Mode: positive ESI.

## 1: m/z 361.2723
strong (>30%): 91.054 [C7H7+] 93.070 [C7H9+] 95.085 [C7H11+] 105.070 [C8H9+] 107.085 [C8H11+] 119.085 [C9H11+] 121.101 [C9H13+] 129.055 [C6H9O3+] 131.085 [C10H11+] 133.101 [C10H13+] 147.117 [C11H15+] 203.179 [C15H23+] 361.274 [precursor]
medium (5-30%): 97.065 [C6H9O+] 109.101 [C8H13+] 117.070 [C9H9+] 135.117 [C10H15+] 145.101 [C11H13+] 157.101 [C12H13+] 161.132 [C12H17+] 171.117 [C13H15+] 269.226 [C20H29+]
Result: Composition C23H37O3+; not identified further. Estimated probability 1.00. tR 58.3 min.

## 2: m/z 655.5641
strong (>30%): 91.054 [C7H7+] 93.070 [C7H9+] 95.085 [C7H11+] 105.070 [C8H9+] 109.101 [C8H13+] 119.085 [C9H11+] 131.085 [C10H11+] 133.101 [C10H13+]
medium (5-30%): 97.101 [C7H13+] 107.085 [C8H11+] 111.117 [C8H15+] 117.070 [C9H9+] 121.101 [C9H13+] 123.117 [C9H15+] 129.070 [C10H9+] 135.117 [C10H15+] 137.132 [C10H17+] 145.101 [C11H13+] 147.117 [C11H15+] 159.117 [C12H15+] 161.132 [C12H17+] 203.179 [C15H23+]
Result: Likely formula C43H76O5 ([M+H-H2O]+, ion C43H75O4+). Likely class: Glycerolipids. Estimated probability 0.97. tR 58.6 min.

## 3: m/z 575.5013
strong (>30%): 95.085 [C7H11+] 109.101 [C8H13+] 263.237 [C18H31O+] 575.503 [precursor]
medium (5-30%): 93.070 [C7H9+] 97.101 [C7H13+] 107.085 [C8H11+] 121.101 [C9H13+] 123.117 [C9H15+] 133.101 [C10H13+] 135.117 [C10H15+] 137.132 [C10H17+] 147.117 [C11H15+] 149.132 [C11H17+] 151.148 [C11H19+] 161.132 [C12H17+] 163.148 [C12H19+] 175.148 [C13H19+] 239.237 [C16H31O+] 245.226 [C18H29+] 262.253 313.274 [C19H37O3+]
Result: Likely formula C37H68O5 ([M+H-H2O]+, ion C37H67O4+). Likely class: Glycerolipids. Estimated probability 0.95. tR 59.0 min.

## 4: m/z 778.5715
strong (>30%): 387.289 [C25H39O3+]
medium (5-30%): 93.070 [C7H9+] 95.085 [C7H11+] 119.085 [C9H11+] 283.263 [C18H35O2+] 284.266 294.315 [C20H40N+] 392.292
weak (<5%): 91.054 [C7H7+] 105.070 107.085 [C8H11+] 109.101 117.070 121.101 [C9H13+] 131.085 133.101 [C10H13+] 135.117 145.101 147.117 159.117 361.273
Result: Composition C45H81NO7P+; not identified further. Likely class: Glycerophospholipids. Estimated probability 1.00. tR 58.6 min.

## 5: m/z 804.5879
strong (>30%): 184.073 [C5H15NO4P+] 392.292 413.305 [C27H41O3+]
medium (5-30%): 91.054 [C7H7+] 93.070 [C7H9+] 95.085 [C7H11+] 105.070 [C8H9+] 107.085 [C8H11+] 117.070 [C9H9+] 119.085 [C9H11+] 121.101 [C9H13+] 131.085 [C10H11+] 133.101 [C10H13+] 145.101 [C11H13+] 147.117 [C11H15+] 159.117 [C12H15+] 171.117 [C13H15+] 198.089 [C6H17NO4P+] 294.315 [C20H40N+] 387.289 [C25H39O3+]
weak (<5%): 129.070 [C10H9+] 135.117 [C10H15+]
Result: Composition C47H83NO7P+; not identified further. Likely class: Glycerophospholipids. Estimated probability 0.98. tR 59.6 min.

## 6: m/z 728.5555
strong (>30%): 337.274 [C21H37O3+]
medium (5-30%): 95.085 [C7H11+] 294.315 [C20H40N+] 339.289 [C21H39O3+] 392.292
weak (<5%): 97.101 109.101 [C8H13+] 121.101 123.117 133.101 135.117 263.237
Result: Likely formula C41H78NO7P ([M+H]+, ion C41H79NO7P+). Likely class: Glycerophospholipids. Estimated probability 1.00. tR 59.2 min.

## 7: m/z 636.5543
strong (>30%): 337.273 [C21H37O3+] 339.289 [C21H39O3+] 601.517 [C39H69O4+]
medium (5-30%): 95.085 [C7H11+] 109.100 [C8H13+] 121.101 [C9H13+] 263.236 [C18H31O+]
weak (<5%): 148.124 149.131 216.955 226.013 247.230 292.115 292.939 346.060 474.971 605.527
Result: Level 3: DG 18:1_18:2 | C39H70O5 | [M+NH4]+. Double-bond positions are not determined. tR 59.4 min.

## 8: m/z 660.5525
strong (>30%): 91.054 [C7H7+] 95.085 [C7H11+] 119.085 [C9H11+] 121.101 [C9H13+] 133.101 [C10H13+] 203.179 [C15H23+] 339.289 [C21H39O3+]
medium (5-30%): 93.070 [C7H9+] 97.101 [C7H13+] 105.070 [C8H9+] 107.085 [C8H11+] 109.101 [C8H13+] 117.069 [C9H9+] 123.116 [C9H15+] 131.085 [C10H11+] 135.117 [C10H15+] 145.101 [C11H13+] 147.117 [C11H15+] 171.116 [C13H15+] 189.164 [C14H21+] 269.226 [C20H29+] 287.236 [C20H31O+]
Result: Composition C41H74NO5+; not identified further. Likely class: Glycerolipids. Estimated probability 1.00. tR 59.2 min.

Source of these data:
Species: Papio anubis
MS platform: LTQ Orbitrap Velos (Thermo Scientific)
Material: fetal cardiac tissue
Data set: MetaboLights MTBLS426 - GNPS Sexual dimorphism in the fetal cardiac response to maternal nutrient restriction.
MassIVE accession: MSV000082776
